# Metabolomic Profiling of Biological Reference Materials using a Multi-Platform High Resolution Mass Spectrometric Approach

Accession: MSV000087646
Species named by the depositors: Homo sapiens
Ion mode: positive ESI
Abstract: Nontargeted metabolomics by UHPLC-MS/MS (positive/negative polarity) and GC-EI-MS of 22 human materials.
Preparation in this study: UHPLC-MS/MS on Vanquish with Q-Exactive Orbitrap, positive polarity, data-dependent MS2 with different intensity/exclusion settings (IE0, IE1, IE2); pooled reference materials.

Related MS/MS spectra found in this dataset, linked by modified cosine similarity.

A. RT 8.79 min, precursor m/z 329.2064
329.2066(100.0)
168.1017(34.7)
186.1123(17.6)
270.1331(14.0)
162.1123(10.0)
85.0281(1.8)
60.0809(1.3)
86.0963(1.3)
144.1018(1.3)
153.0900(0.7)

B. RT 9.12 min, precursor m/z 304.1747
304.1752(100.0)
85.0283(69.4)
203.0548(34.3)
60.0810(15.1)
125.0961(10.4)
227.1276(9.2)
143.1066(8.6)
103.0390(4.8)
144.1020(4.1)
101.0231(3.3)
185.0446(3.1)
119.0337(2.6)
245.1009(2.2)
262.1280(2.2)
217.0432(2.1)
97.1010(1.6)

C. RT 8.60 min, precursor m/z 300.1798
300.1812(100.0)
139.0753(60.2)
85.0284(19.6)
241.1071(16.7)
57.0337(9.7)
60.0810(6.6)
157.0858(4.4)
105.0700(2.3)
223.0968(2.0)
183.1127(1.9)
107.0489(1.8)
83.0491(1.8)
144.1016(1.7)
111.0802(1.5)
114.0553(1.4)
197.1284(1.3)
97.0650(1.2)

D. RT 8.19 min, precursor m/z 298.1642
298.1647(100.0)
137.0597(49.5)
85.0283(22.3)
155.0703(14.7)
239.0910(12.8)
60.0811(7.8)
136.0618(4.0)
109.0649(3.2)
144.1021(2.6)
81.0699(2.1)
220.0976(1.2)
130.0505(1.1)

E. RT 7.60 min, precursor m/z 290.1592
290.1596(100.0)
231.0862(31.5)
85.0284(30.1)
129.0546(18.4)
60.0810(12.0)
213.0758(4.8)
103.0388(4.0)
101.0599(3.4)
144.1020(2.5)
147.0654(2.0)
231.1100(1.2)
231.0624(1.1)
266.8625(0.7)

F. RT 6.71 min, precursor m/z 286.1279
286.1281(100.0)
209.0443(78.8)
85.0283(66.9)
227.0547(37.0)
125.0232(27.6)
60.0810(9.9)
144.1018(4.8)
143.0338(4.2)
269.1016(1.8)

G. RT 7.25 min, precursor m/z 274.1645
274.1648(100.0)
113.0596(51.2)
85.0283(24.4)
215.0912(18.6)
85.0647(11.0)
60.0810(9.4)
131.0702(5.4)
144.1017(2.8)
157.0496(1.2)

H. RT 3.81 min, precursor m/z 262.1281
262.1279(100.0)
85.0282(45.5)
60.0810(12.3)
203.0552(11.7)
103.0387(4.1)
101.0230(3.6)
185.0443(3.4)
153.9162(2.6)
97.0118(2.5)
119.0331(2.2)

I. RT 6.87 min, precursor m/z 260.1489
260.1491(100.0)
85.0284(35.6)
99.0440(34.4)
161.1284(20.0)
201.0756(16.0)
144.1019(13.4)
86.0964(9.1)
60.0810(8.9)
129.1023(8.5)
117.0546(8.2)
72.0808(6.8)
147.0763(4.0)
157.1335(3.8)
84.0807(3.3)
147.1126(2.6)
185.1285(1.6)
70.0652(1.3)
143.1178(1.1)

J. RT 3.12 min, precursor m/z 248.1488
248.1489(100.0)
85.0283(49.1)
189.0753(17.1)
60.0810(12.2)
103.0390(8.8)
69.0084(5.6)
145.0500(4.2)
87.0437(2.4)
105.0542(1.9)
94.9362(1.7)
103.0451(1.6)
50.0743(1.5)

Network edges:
E = G +O (15.9947)
E = H +C2H4 (28.0311)
E = F +H4 (4.0313)
E = J +C2H2O (42.0103)
D = G +C2 (23.9997)
C = G +C2H2 (26.0153)
A = G +C3H5N (55.0419)
G = I +CH2 (14.0156)
B = H +C3H6 (42.0466)

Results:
E: Lipid: CAR 6:1;O2 (C13H23NO6, [M+H]+).
G: acylcarnitine; CAR 6:1;O; C13H23NO5; [M+H]+.
H: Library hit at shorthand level: CAR 4:1;O2 | C11H19NO6 | [M+H]+. Only the carbons, unsaturation and extra oxygens of the chain are known. (acylcarnitine)
F: Ion formula C13H20NO6+; adduct and structure open.
J: Lipid: CAR 4:0;O (C11H21NO5, [M+H]+).
D: Ion formula C15H24NO5+; adduct and structure open.
C: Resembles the [M]+ spectrum of CAR 5:1 (m/z 244.1543); the precursor differs by +C3H4O. Ion formula C15H26NO5+. The formula is firmer than the structure.
A: Ion formula probably C16H29N2O5+.
I: CAR 5:1;O, C12H21NO5, [M+H]+; acylcarnitine by its class-specific fragments. Only the carbons, unsaturation and extra oxygens of the chain are known.
B: Fragments are those of a acylcarnitine. Mass fits CAR 7:1;O2, C14H25NO6, as [M+H]+.
